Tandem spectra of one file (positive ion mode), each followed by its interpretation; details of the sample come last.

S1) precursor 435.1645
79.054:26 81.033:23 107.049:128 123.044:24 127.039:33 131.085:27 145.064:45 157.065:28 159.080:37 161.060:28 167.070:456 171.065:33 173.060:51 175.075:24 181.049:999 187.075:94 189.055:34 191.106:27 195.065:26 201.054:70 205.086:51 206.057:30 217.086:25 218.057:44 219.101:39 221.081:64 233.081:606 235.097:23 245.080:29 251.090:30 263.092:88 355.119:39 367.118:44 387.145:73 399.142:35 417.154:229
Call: Assigned ions: 233.081 C13H13O4+, 181.049 C9H9O4+, 167.070 C9H11O3+. Likely formula C22H26O9 ([M+H]+, ion C22H27O9+). Likely class: Furanoid lignans. Estimated probability 0.98. RT = 3.3 min.
Ranked candidates for C22H26O9 [M+H]+: Ciwujiatone, COc1cc(C(=O)C2COC(c3cc(OC)c(O)c(OC)c3)C2CO)cc(OC)c1O 0.45; COc1cc(C2OCC3C2COC3(O)c2cc(OC)c(O)c(OC)c2)cc(OC)c1O (in silico) 0.03; something else 0.52

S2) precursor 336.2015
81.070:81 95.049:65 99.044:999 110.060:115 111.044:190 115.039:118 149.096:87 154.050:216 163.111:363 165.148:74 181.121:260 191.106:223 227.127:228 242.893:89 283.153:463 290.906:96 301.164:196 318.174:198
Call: Fragments: 163.111 C11H15O+, 99.044 C5H7O2+. Ion formula C15H30NO7+; adduct and structure open. Estimated probability 0.98. RT = 3.2 min

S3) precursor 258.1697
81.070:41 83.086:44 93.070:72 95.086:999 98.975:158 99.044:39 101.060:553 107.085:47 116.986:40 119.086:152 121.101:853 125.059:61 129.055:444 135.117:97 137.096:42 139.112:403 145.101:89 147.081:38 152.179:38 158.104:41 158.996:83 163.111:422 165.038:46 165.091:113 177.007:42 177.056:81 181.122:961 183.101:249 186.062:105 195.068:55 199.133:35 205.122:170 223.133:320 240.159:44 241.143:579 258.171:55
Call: Peaks explained: 181.122 C11H17O2+, 121.101 C9H13+, 95.086 C7H11+. Ion formula C13H24NO4+; adduct and structure open. Estimated probability 1.00. RT = 3.3 min

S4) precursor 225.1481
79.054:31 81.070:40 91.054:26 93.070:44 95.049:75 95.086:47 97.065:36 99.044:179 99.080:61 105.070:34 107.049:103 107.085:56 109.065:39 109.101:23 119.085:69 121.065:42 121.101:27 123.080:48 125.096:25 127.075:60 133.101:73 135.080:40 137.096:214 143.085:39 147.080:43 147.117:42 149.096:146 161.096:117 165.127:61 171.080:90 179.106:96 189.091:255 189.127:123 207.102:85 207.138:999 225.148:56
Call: Main product ions: 207.138 C13H19O2+, 137.096 C9H13O+, 99.044 C5H7O2+. Likely formula C13H20O3 ([M+H]+, ion C13H21O3+). Estimated probability 0.93. RT = 3.1 min

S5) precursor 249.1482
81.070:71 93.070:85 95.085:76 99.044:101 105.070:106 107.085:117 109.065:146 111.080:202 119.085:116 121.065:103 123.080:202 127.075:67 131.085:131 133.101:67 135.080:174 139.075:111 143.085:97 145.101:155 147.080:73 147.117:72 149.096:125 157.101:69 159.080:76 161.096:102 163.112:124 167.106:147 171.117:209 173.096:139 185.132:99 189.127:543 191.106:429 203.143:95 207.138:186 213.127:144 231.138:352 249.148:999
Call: Peaks explained: 231.138 C15H19O2+, 191.106 C12H15O2+, 189.127 C13H17O+. Ion formula C15H21O3+; adduct and structure open. Estimated probability 1.00. RT = 3.1 min

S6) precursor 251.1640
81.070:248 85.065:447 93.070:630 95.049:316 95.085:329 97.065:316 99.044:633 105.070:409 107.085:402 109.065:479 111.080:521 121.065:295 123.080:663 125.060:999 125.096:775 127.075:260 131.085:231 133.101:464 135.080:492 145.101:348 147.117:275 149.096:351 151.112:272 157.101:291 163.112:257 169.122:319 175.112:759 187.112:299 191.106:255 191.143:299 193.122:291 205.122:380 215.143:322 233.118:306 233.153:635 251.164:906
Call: Fragment formulas: 233.153 C15H21O2+, 175.112 C12H15O+, 125.060 C7H9O2+, 111.080 C7H11O+, 99.044 C5H7O2+, 93.070 C7H9+. Ion formula C15H23O3+; adduct and structure open. Estimated probability 1.00. RT = 3.1 min

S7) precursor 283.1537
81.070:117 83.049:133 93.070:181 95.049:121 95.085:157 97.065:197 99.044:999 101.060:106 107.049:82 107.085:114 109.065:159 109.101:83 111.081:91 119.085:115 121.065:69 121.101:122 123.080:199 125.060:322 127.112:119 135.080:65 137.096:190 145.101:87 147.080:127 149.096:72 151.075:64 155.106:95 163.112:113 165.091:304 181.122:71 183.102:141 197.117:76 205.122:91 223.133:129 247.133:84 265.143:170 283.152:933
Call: Unassigned. RT = 3.2 min

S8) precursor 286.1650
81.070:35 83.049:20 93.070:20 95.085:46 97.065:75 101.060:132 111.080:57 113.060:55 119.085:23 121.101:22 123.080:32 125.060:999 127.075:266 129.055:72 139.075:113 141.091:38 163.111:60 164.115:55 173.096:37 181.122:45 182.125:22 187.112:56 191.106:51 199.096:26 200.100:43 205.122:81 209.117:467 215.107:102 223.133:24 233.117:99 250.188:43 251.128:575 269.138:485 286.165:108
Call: Peaks explained: 269.138 C14H21O5+, 251.128 C14H19O4+, 125.060 C7H9O2+. Likely formula C14H20O5 ([M+NH4]+, ion C14H24NO5+). Estimated probability 0.99. RT = 3.2 min.
Ranked candidates for C14H20O5 [M+NH4]+: CC1(C2CCC(C3(C)CCC(=O)O3)O2)CCC(=O)O1 0.47; something else 0.53

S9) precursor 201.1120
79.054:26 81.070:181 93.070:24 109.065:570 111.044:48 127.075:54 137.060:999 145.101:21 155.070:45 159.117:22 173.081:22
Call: Assigned ions: 137.060 C8H9O2+, 127.075 C7H11O2+, 109.065 C7H9O+, 81.070 C6H9+. Ion formula C10H17O4+; adduct and structure open. Estimated probability 1.00. RT = 3.3 min

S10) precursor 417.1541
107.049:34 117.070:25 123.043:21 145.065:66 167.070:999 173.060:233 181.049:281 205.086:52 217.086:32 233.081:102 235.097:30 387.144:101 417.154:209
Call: Assigned ions: 181.049 C9H9O4+, 167.070 C9H11O3+. Ion formula C22H25O8+; adduct and structure open. Likely class: Furanoid lignans. Estimated probability 0.99. RT = 3.3 min

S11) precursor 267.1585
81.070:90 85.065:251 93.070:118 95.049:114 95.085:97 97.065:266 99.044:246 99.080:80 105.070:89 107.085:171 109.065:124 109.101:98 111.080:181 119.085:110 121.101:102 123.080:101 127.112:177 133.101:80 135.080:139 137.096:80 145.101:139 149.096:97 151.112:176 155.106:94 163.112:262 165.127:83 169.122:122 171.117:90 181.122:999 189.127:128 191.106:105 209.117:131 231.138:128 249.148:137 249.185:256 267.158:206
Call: Fragments: 181.122 C11H17O2+, 97.065 C6H9O+. Ion formula C15H23O4+; adduct and structure open. Estimated probability 1.00. RT = 3.2 min

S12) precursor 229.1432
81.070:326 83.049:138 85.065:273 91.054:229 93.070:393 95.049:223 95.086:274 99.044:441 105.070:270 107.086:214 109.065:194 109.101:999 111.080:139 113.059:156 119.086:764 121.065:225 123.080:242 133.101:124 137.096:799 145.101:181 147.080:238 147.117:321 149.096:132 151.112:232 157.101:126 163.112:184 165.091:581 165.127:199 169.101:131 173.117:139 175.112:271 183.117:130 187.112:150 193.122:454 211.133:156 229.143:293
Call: Fragments: 193.122 C12H17O2+, 165.091 C10H13O2+, 137.096 C9H13O+, 119.086 C9H11+, 109.101 C8H13+, 99.044 C5H7O2+. Likely formula C12H20O4 ([M+H]+, ion C12H21O4+). Estimated probability 0.92. RT = 3.3 min

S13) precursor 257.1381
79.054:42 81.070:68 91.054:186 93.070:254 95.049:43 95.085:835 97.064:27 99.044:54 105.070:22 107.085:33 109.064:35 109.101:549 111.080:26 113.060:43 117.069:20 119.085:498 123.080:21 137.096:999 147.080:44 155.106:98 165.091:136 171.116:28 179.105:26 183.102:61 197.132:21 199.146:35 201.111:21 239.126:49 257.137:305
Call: Peaks explained: 137.096 C9H13O+, 95.085 C7H11+. Ion formula C13H21O5+; adduct and structure open. Estimated probability 0.96. RT = 3.3 min

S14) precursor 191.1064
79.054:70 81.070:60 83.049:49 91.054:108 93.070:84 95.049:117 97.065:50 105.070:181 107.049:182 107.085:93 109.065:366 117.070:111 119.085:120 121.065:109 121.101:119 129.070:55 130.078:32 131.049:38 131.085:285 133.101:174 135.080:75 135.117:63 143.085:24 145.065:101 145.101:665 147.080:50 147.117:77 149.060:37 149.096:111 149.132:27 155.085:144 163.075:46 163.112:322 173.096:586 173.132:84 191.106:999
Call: Fragments: 173.096 C12H13O+, 163.112 C11H15O+, 145.101 C11H13+, 109.065 C7H9O+. Ion formula C12H15O2+; adduct and structure open. Estimated probability 1.00. RT = 3.2 min

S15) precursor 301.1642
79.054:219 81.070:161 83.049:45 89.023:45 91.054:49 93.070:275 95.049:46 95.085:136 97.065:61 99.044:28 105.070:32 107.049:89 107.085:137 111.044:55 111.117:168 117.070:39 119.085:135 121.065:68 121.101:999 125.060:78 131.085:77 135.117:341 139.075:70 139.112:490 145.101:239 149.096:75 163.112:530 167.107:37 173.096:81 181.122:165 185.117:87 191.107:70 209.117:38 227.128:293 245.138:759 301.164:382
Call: Assigned ions: 245.138 C12H21O5+, 121.101 C9H13+. Ion formula C15H25O6+; adduct and structure open. Estimated probability 0.99. RT = 3.1 min

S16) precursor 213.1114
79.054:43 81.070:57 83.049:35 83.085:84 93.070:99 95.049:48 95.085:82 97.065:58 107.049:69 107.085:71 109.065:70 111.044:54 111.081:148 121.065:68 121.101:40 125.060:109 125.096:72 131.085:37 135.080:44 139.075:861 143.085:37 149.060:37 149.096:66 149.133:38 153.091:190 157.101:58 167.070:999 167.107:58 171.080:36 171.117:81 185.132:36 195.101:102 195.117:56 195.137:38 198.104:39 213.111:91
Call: Fragments: 167.070 C9H11O3+, 139.075 C8H11O2+. Ion formula C11H17O4+; adduct and structure open. Estimated probability 0.99. RT = 3.2 min

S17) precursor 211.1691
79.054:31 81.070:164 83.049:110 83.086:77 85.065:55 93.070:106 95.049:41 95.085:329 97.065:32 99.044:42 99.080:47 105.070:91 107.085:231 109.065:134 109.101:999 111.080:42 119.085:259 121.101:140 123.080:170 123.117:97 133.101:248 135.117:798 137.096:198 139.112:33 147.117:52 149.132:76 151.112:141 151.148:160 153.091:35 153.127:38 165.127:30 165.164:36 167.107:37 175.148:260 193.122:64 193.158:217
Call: Main product ions: 175.148 C13H19+, 135.117 C10H15+, 109.101 C8H13+, 95.085 C7H11+. Ion formula C13H23O2+; adduct and structure open. Estimated probability 1.00. RT = 3.1 min

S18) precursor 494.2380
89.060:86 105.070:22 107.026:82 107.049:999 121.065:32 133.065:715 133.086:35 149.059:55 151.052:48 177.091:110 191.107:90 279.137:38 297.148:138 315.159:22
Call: Assigned ions: 133.065 C9H9O+, 107.049 C7H7O+. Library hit: 1,7-bis(4-hydroxyphenyl)-5-[(2R,3R,4S,5S,6R)-3,4,5-trihydroxy-6-(hydroxymethyl)oxan-2-yl]oxyheptan-3-one; C25H32O9; [M+NH4]+; O=C(CCc1ccc(O)cc1)CC(CCc1ccc(O)cc1)OC1OC(CO)C(O)C(O)C1O. Isomers are not excluded. (Phenylpropanoids and polyketides / Diarylheptanoids). RT = 3.2 min

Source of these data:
Species named by the depositors: Homo sapiens
Mass spectrometer: Q Exactive
Study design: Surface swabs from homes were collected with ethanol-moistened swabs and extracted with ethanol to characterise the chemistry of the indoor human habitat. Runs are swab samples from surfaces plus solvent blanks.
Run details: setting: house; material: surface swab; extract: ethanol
Dataset: Homechem LCMS data
Repository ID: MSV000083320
